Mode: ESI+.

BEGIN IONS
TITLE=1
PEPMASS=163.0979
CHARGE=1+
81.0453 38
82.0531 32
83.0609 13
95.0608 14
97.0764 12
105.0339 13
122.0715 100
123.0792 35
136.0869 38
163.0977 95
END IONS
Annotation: The ion is C8H11N4+. Estimated probability 1.00. RT 399 s.
Assigned peaks: 81.0453 C4H5N2+ (C4H6N2 lost); 83.0609 C4H7N2+ (C4H4N2 lost); 95.0608 C5H7N2+ (C3H4N2 lost); 97.0764 C5H9N2+ (C3H2N2 lost); 122.0715 C6H8N3+ (C2H3N lost); 123.0792 C6H9N3+•; 136.0869 C7H10N3+ (HCN lost); 163.0977 precursor

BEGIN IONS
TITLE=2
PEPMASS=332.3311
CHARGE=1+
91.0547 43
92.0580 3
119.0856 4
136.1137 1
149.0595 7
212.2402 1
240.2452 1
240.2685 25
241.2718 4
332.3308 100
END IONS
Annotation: The ion is C23H42N+. Likely class: Benzene and substituted derivatives. Estimated probability 1.00. RT 399 s.
Assigned peaks: 91.0547 C7H7+; 119.0856 C9H11+; 240.2685 C16H34N+ (C7H8 lost); 332.3308 precursor

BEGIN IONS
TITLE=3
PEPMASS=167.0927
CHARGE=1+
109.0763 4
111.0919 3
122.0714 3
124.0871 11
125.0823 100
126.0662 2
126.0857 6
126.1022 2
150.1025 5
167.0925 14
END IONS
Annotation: Ion C7H11N4O+, likely [M+H]+ of C7H10N4O; structure open. Likely class: Organonitrogen compounds. Estimated probability 0.95. RT 400 s.
Possible structures for C7H10N4O [M+H]+ (probability): 0.06 CC(=O)Nc1nc(C)nc(C)n1 (in silico); 0.05 CC(=O)Nc1nnc(C)c(C)n1 (in silico); 0.04 N-[6-(methylamino)pyrimidin-4-yl]acetamide, CNc1cc(NC(C)=O)ncn1; 0.85 other
Assigned peaks: 109.0763 C6H9N2+ (CH2N2O lost); 124.0871 C6H10N3+ (HNCO lost); 125.0823 C5H9N4+ (C2H2O lost); 167.0925 precursor

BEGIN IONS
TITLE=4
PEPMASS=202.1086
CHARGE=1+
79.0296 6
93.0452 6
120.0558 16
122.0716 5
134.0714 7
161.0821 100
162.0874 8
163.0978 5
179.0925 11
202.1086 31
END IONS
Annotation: The ion is C10H12N5+. Estimated probability 0.99. RT 400 s.
Assigned peaks: 79.0296 C4H3N2+ (C6H9N3 lost); 93.0452 C5H5N2+ (C5H7N3 lost); 120.0558 C6H6N3+ (C4H6N2 lost); 122.0716 C6H8N3+ (C4H4N2 lost); 134.0714 C7H8N3+ (C3H4N2 lost); 161.0821 C8H9N4+ (C2H3N lost); 163.0978 C8H11N4+ (C2HN lost); 202.1086 precursor

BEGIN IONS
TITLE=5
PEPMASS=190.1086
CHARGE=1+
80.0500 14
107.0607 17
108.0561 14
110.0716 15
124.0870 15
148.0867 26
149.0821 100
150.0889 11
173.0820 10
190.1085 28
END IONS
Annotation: The ion is C9H12N5+. Estimated probability 0.97. RT 401 s.
Assigned peaks: 80.0500 C5H6N+ (C4H6N4 lost); 107.0607 C6H7N2+ (C3H5N3 lost); 108.0561 C5H6N3+ (C4H6N2 lost); 110.0716 C5H8N3+ (C4H4N2 lost); 124.0870 C6H10N3+ (C3H2N2 lost); 148.0867 C8H10N3+ (CH2N2 lost); 149.0821 C7H9N4+ (C2H3N lost); 173.0820 C9H9N4+ (NH3 lost); 190.1085 precursor

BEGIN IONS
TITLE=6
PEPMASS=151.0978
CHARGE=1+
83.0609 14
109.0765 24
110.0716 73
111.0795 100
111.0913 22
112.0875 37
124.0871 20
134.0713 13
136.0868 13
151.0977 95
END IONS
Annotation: The ion is C7H11N4+. Estimated probability 0.99. RT 401 s.
Assigned peaks: 83.0609 C4H7N2+ (C3H4N2 lost); 109.0765 C6H9N2+ (CH2N2 lost); 110.0716 C5H8N3+ (C2H3N lost); 111.0913 C6H11N2+ (CN2 lost); 112.0875 C5H10N3+ (C2HN lost); 124.0871 C6H10N3+ (HCN lost); 134.0713 C7H8N3+ (NH3 lost); 151.0977 precursor

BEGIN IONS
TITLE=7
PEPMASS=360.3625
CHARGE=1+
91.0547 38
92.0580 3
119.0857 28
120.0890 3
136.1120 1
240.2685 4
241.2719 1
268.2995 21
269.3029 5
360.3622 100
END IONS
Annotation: The ion is C25H46N+. Likely class: Benzene and substituted derivatives. Estimated probability 0.99. RT 401 s.
Assigned peaks: 91.0547 C7H7+; 119.0857 C9H11+; 240.2685 C16H34N+ (C9H12 lost); 268.2995 C18H38N+ (C7H8 lost); 360.3622 precursor

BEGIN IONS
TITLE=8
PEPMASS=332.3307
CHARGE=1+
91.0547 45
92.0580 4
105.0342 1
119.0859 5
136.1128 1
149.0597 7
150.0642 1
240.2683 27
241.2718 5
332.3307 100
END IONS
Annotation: The ion is C23H42N+. Likely class: Benzene and substituted derivatives. Estimated probability 1.00. RT 405 s.
Assigned peaks: 91.0547 C7H7+; 119.0859 C9H11+; 240.2683 C16H34N+ (C7H8 lost); 332.3307 precursor

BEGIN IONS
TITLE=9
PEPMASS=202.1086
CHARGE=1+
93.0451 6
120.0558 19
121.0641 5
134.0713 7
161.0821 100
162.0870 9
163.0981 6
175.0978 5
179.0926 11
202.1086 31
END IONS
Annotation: The ion is C10H12N5+. Estimated probability 0.99. RT 406 s.
Assigned peaks: 93.0451 C5H5N2+ (C5H7N3 lost); 120.0558 C6H6N3+ (C4H6N2 lost); 134.0713 C7H8N3+ (C3H4N2 lost); 161.0821 C8H9N4+ (C2H3N lost); 163.0981 C8H11N4+ (C2HN lost); 175.0978 C9H11N4+ (HCN lost); 202.1086 precursor

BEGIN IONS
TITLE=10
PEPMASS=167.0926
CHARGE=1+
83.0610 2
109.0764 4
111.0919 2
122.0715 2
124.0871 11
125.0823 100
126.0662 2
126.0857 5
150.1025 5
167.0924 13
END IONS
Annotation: The ion is C7H11N4O+. Likely class: Organonitrogen compounds. Estimated probability 0.98. RT 406 s.
Assigned peaks: 109.0764 C6H9N2+ (CH2N2O lost); 124.0871 C6H10N3+ (HNCO lost); 125.0823 C5H9N4+ (C2H2O lost); 167.0924 precursor

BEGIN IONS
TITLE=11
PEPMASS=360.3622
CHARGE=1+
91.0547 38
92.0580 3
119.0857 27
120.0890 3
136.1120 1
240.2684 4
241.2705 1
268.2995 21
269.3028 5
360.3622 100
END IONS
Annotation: The ion is C25H46N+. Likely class: Benzene and substituted derivatives. Estimated probability 0.99. RT 407 s.
Assigned peaks: 91.0547 C7H7+; 119.0857 C9H11+; 240.2684 C16H34N+ (C9H12 lost); 268.2995 C18H38N+ (C7H8 lost); 360.3622 precursor

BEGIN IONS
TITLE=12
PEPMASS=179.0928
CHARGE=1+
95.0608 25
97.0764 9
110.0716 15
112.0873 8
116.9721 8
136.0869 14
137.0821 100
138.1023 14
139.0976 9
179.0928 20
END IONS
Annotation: The ion is C8H11N4O+. Estimated probability 0.96. RT 410 s.
Assigned peaks: 95.0608 C5H7N2+ (C3H4N2O lost); 97.0764 C5H9N2+ (C3H2N2O lost); 110.0716 C5H8N3+ (C3H3NO lost); 112.0873 C5H10N3+ (C3HNO lost); 136.0869 C7H10N3+ (HNCO lost); 137.0821 C6H9N4+ (C2H2O lost); 179.0928 precursor

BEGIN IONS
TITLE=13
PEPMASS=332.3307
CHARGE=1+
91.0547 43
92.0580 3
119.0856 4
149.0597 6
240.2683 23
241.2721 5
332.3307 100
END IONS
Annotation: The ion is C23H42N+. Likely class: Benzene and substituted derivatives. Estimated probability 1.00. RT 411 s.
Assigned peaks: 91.0547 C7H7+; 119.0856 C9H11+; 240.2683 C16H34N+ (C7H8 lost); 332.3307 precursor

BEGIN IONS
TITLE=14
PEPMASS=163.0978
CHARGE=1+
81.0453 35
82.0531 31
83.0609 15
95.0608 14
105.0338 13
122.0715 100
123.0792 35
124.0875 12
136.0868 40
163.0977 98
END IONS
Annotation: The ion is C8H11N4+. Estimated probability 1.00. RT 411 s.
Assigned peaks: 81.0453 C4H5N2+ (C4H6N2 lost); 83.0609 C4H7N2+ (C4H4N2 lost); 95.0608 C5H7N2+ (C3H4N2 lost); 122.0715 C6H8N3+ (C2H3N lost); 123.0792 C6H9N3+•; 124.0875 C6H10N3+ (C2HN lost); 136.0868 C7H10N3+ (HCN lost); 163.0977 precursor

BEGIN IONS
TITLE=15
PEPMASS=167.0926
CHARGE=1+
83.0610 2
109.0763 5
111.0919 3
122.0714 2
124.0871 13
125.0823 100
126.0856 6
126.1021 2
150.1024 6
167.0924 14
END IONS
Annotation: Ion C7H11N4O+, likely [M+H]+ of C7H10N4O; structure open. Likely class: Organonitrogen compounds. Estimated probability 0.95. RT 412 s.
Possible structures for C7H10N4O [M+H]+ (probability): 0.06 CC(=O)Nc1nc(C)nc(C)n1 (in silico); 0.05 CC(=O)Nc1nnc(C)c(C)n1 (in silico); 0.04 N-[6-(methylamino)pyrimidin-4-yl]acetamide, CNc1cc(NC(C)=O)ncn1; 0.85 other
Assigned peaks: 109.0763 C6H9N2+ (CH2N2O lost); 124.0871 C6H10N3+ (HNCO lost); 125.0823 C5H9N4+ (C2H2O lost); 167.0924 precursor

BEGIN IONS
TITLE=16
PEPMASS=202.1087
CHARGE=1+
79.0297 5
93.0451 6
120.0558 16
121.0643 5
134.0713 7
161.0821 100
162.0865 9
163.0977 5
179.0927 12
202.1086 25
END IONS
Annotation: The ion is C10H12N5+. Estimated probability 0.99. RT 412 s.
Assigned peaks: 79.0297 C4H3N2+ (C6H9N3 lost); 93.0451 C5H5N2+ (C5H7N3 lost); 120.0558 C6H6N3+ (C4H6N2 lost); 134.0713 C7H8N3+ (C3H4N2 lost); 161.0821 C8H9N4+ (C2H3N lost); 163.0977 C8H11N4+ (C2HN lost); 202.1086 precursor

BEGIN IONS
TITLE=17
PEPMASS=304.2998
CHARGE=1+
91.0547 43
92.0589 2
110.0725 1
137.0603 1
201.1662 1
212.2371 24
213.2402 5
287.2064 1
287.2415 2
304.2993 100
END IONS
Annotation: Benzododecinium, CCCCCCCCCCCC[N+](C)(C)Cc1ccccc1 or a close isomer (C21H38N, [M]+). Likely class: Benzene and substituted derivatives. Estimated probability 0.94. RT 412 s.
Possible structures for C21H38N [M]+ (probability): 0.94 Benzododecinium, CCCCCCCCCCCC[N+](C)(C)Cc1ccccc1; 0.06 other
Assigned peaks: 91.0547 C7H7+; 212.2371 C14H30N+ (C7H8 lost); 304.2993 precursor

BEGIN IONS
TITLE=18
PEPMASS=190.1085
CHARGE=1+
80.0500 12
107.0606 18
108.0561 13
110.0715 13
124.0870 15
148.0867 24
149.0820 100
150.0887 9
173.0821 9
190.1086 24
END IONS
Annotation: The ion is C9H12N5+. Estimated probability 0.97. RT 413 s.
Assigned peaks: 80.0500 C5H6N+ (C4H6N4 lost); 107.0606 C6H7N2+ (C3H5N3 lost); 108.0561 C5H6N3+ (C4H6N2 lost); 110.0715 C5H8N3+ (C4H4N2 lost); 124.0870 C6H10N3+ (C3H2N2 lost); 148.0867 C8H10N3+ (CH2N2 lost); 149.0820 C7H9N4+ (C2H3N lost); 173.0821 C9H9N4+ (NH3 lost); 190.1086 precursor

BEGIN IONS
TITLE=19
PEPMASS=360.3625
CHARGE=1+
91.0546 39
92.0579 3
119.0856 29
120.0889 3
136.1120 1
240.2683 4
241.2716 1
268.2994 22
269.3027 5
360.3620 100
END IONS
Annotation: The ion is C25H46N+. Likely class: Benzene and substituted derivatives. Estimated probability 0.99. RT 413 s.
Assigned peaks: 91.0546 C7H7+; 119.0856 C9H11+; 240.2683 C16H34N+ (C9H12 lost); 268.2994 C18H38N+ (C7H8 lost); 360.3620 precursor

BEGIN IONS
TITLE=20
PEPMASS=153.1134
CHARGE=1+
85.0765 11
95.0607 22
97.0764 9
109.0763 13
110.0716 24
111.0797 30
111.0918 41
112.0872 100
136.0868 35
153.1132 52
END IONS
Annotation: The ion is C7H13N4+. Estimated probability 1.00. RT 414 s.
Assigned peaks: 85.0765 C4H9N2+ (C3H4N2 lost); 95.0607 C5H7N2+ (C2H6N2 lost); 97.0764 C5H9N2+ (C2H4N2 lost); 109.0763 C6H9N2+ (CH4N2 lost); 110.0716 C5H8N3+ (C2H5N lost); 111.0918 C6H11N2+ (CH2N2 lost); 112.0872 C5H10N3+ (C2H3N lost); 136.0868 C7H10N3+ (NH3 lost); 153.1132 precursor

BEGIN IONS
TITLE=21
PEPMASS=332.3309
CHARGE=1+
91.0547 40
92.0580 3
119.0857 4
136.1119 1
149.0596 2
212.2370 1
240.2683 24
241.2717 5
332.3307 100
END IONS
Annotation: The ion is C23H42N+. Likely class: Benzene and substituted derivatives. Estimated probability 1.00. RT 417 s.
Assigned peaks: 91.0547 C7H7+; 119.0857 C9H11+; 240.2683 C16H34N+ (C7H8 lost); 332.3307 precursor

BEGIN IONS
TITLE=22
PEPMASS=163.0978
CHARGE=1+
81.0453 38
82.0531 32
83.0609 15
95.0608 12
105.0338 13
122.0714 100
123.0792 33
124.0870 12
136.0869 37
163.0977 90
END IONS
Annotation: The ion is C8H11N4+. Estimated probability 1.00. RT 417 s.
Assigned peaks: 81.0453 C4H5N2+ (C4H6N2 lost); 83.0609 C4H7N2+ (C4H4N2 lost); 95.0608 C5H7N2+ (C3H4N2 lost); 122.0714 C6H8N3+ (C2H3N lost); 123.0792 C6H9N3+•; 124.0870 C6H10N3+ (C2HN lost); 136.0869 C7H10N3+ (HCN lost); 163.0977 precursor

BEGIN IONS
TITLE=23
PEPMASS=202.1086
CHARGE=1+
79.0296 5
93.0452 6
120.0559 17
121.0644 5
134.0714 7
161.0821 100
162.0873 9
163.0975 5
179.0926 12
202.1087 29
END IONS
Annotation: The ion is C10H12N5+. Estimated probability 0.99. RT 418 s.
Assigned peaks: 79.0296 C4H3N2+ (C6H9N3 lost); 93.0452 C5H5N2+ (C5H7N3 lost); 120.0559 C6H6N3+ (C4H6N2 lost); 134.0714 C7H8N3+ (C3H4N2 lost); 161.0821 C8H9N4+ (C2H3N lost); 163.0975 C8H11N4+ (C2HN lost); 202.1087 precursor

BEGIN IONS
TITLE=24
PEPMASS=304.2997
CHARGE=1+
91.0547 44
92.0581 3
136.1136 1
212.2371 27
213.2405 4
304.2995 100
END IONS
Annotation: Benzododecinium, CCCCCCCCCCCC[N+](C)(C)Cc1ccccc1 or a close isomer (C21H38N, [M]+). Likely class: Benzene and substituted derivatives. Estimated probability 0.96. RT 419 s.
Possible structures for C21H38N [M]+ (probability): 0.96 Benzododecinium, CCCCCCCCCCCC[N+](C)(C)Cc1ccccc1; 0.04 other
Assigned peaks: 91.0547 C7H7+; 212.2371 C14H30N+ (C7H8 lost); 304.2995 precursor

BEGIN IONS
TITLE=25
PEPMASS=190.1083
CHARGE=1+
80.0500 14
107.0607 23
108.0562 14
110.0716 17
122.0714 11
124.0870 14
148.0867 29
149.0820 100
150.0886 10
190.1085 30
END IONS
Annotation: The ion is C9H12N5+. Estimated probability 0.97. RT 419 s.
Assigned peaks: 80.0500 C5H6N+ (C4H6N4 lost); 107.0607 C6H7N2+ (C3H5N3 lost); 108.0562 C5H6N3+ (C4H6N2 lost); 110.0716 C5H8N3+ (C4H4N2 lost); 122.0714 C6H8N3+ (C3H4N2 lost); 124.0870 C6H10N3+ (C3H2N2 lost); 148.0867 C8H10N3+ (CH2N2 lost); 149.0820 C7H9N4+ (C2H3N lost); 190.1085 precursor

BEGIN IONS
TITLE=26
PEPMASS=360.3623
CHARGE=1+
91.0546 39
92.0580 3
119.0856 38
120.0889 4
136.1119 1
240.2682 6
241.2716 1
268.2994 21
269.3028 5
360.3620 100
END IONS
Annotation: The ion is C25H46N+. Likely class: Benzene and substituted derivatives. Estimated probability 0.99. RT 419 s.
Assigned peaks: 91.0546 C7H7+; 119.0856 C9H11+; 240.2682 C16H34N+ (C9H12 lost); 268.2994 C18H38N+ (C7H8 lost); 360.3620 precursor

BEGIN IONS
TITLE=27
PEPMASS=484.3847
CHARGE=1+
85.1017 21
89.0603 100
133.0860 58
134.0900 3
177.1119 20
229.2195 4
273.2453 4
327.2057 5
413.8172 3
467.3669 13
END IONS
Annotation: Ion C24H54NO8+, likely [M+NH4]+ of C24H50O8; structure open. Likely class: Organooxygen compounds. Estimated probability 0.97. RT 420 s.
Possible structures for C24H50O8 [M+NH4]+ (probability): 0.49 CCCCCCCCCCOCCOCCOCCOCCOCCOCCOCCO; 0.04 CC(C)CCCCCCCOCCOCCOCCOCCOCCOCCOCCO; 0.47 other
Assigned peaks: 85.1017 C6H13+; 89.0603 C4H9O2+; 133.0860 C6H13O3+; 177.1119 C8H17O4+

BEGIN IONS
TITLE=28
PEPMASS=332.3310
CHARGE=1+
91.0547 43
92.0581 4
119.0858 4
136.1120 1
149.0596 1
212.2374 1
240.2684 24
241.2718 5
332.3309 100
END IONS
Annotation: The ion is C23H42N+. Likely class: Benzene and substituted derivatives. Estimated probability 1.00. RT 423 s.
Assigned peaks: 91.0547 C7H7+; 119.0858 C9H11+; 240.2684 C16H34N+ (C7H8 lost); 332.3309 precursor

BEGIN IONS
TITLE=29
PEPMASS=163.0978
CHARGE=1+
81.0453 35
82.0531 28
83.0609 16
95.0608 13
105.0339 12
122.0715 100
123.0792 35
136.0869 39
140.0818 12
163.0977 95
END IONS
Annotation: The ion is C8H11N4+. Estimated probability 1.00. RT 423 s.
Assigned peaks: 81.0453 C4H5N2+ (C4H6N2 lost); 83.0609 C4H7N2+ (C4H4N2 lost); 95.0608 C5H7N2+ (C3H4N2 lost); 122.0715 C6H8N3+ (C2H3N lost); 123.0792 C6H9N3+•; 136.0869 C7H10N3+ (HCN lost); 163.0977 precursor

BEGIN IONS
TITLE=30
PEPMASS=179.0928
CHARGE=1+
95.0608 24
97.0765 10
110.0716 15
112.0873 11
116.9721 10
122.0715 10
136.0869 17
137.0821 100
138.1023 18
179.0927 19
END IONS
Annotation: The ion is C8H11N4O+. Estimated probability 0.96. RT 423 s.
Assigned peaks: 95.0608 C5H7N2+ (C3H4N2O lost); 97.0765 C5H9N2+ (C3H2N2O lost); 110.0716 C5H8N3+ (C3H3NO lost); 112.0873 C5H10N3+ (C3HNO lost); 122.0715 C6H8N3+ (C2H3NO lost); 136.0869 C7H10N3+ (HNCO lost); 137.0821 C6H9N4+ (C2H2O lost); 179.0927 precursor

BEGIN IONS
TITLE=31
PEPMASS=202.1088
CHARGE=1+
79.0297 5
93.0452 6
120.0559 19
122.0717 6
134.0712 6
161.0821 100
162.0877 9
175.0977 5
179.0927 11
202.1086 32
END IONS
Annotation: The ion is C10H12N5+. Estimated probability 0.99. RT 424 s.
Assigned peaks: 79.0297 C4H3N2+ (C6H9N3 lost); 93.0452 C5H5N2+ (C5H7N3 lost); 120.0559 C6H6N3+ (C4H6N2 lost); 122.0717 C6H8N3+ (C4H4N2 lost); 134.0712 C7H8N3+ (C3H4N2 lost); 161.0821 C8H9N4+ (C2H3N lost); 175.0977 C9H11N4+ (HCN lost); 202.1086 precursor

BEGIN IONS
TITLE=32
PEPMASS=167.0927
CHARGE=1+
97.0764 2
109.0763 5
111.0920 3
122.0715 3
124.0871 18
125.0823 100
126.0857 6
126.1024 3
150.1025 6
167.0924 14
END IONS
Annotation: Ion C7H11N4O+, likely [M+H]+ of C7H10N4O; structure open. Likely class: Organonitrogen compounds. Estimated probability 0.95. RT 424 s.
Possible structures for C7H10N4O [M+H]+ (probability): 0.06 CC(=O)Nc1nc(C)nc(C)n1 (in silico); 0.05 CC(=O)Nc1nnc(C)c(C)n1 (in silico); 0.04 N-[6-(methylamino)pyrimidin-4-yl]acetamide, CNc1cc(NC(C)=O)ncn1; 0.85 other
Assigned peaks: 109.0763 C6H9N2+ (CH2N2O lost); 124.0871 C6H10N3+ (HNCO lost); 125.0823 C5H9N4+ (C2H2O lost); 167.0924 precursor

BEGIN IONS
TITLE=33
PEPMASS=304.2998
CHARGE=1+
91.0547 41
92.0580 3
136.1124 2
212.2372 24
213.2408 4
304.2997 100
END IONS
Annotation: Benzododecinium, CCCCCCCCCCCC[N+](C)(C)Cc1ccccc1 or a close isomer (C21H38N, [M]+). Likely class: Benzene and substituted derivatives. Estimated probability 0.96. RT 425 s.
Possible structures for C21H38N [M]+ (probability): 0.96 Benzododecinium, CCCCCCCCCCCC[N+](C)(C)Cc1ccccc1; 0.04 other
Assigned peaks: 91.0547 C7H7+; 212.2372 C14H30N+ (C7H8 lost); 304.2997 precursor

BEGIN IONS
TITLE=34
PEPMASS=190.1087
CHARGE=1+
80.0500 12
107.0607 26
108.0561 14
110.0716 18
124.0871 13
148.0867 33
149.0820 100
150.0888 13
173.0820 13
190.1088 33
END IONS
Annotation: The ion is C9H12N5+. Estimated probability 0.97. RT 425 s.
Assigned peaks: 80.0500 C5H6N+ (C4H6N4 lost); 107.0607 C6H7N2+ (C3H5N3 lost); 108.0561 C5H6N3+ (C4H6N2 lost); 110.0716 C5H8N3+ (C4H4N2 lost); 124.0871 C6H10N3+ (C3H2N2 lost); 148.0867 C8H10N3+ (CH2N2 lost); 149.0820 C7H9N4+ (C2H3N lost); 173.0820 C9H9N4+ (NH3 lost); 190.1088 precursor

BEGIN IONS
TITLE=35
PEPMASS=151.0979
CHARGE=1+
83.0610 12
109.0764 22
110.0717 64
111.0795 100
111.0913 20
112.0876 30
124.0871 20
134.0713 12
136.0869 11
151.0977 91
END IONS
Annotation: The ion is C7H11N4+. Estimated probability 0.99. RT 425 s.
Assigned peaks: 83.0610 C4H7N2+ (C3H4N2 lost); 109.0764 C6H9N2+ (CH2N2 lost); 110.0717 C5H8N3+ (C2H3N lost); 111.0913 C6H11N2+ (CN2 lost); 112.0876 C5H10N3+ (C2HN lost); 124.0871 C6H10N3+ (HCN lost); 134.0713 C7H8N3+ (NH3 lost); 151.0977 precursor

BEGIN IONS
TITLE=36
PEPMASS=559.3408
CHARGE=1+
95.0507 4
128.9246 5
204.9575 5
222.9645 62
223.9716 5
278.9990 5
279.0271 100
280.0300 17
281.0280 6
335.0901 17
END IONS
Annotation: No annotation. RT 426 s.

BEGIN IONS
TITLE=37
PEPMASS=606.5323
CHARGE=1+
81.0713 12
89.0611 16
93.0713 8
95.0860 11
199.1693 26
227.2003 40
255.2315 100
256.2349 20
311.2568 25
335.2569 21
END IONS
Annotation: Unknown. RT 427 s.

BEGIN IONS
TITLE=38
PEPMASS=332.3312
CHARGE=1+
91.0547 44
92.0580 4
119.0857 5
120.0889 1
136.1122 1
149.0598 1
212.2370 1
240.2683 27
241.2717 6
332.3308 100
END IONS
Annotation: The ion is C23H42N+. Likely class: Benzene and substituted derivatives. Estimated probability 1.00. RT 429 s.
Assigned peaks: 91.0547 C7H7+; 119.0857 C9H11+; 240.2683 C16H34N+ (C7H8 lost); 332.3308 precursor

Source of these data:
Source given for the study: environmental samples
Acquired on: Q-Exactive
Preparation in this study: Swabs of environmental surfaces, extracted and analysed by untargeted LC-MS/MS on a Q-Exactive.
Sample metadata: setting: human habitat; material: environmental swab
Data set: MS Human Habitat Group 2
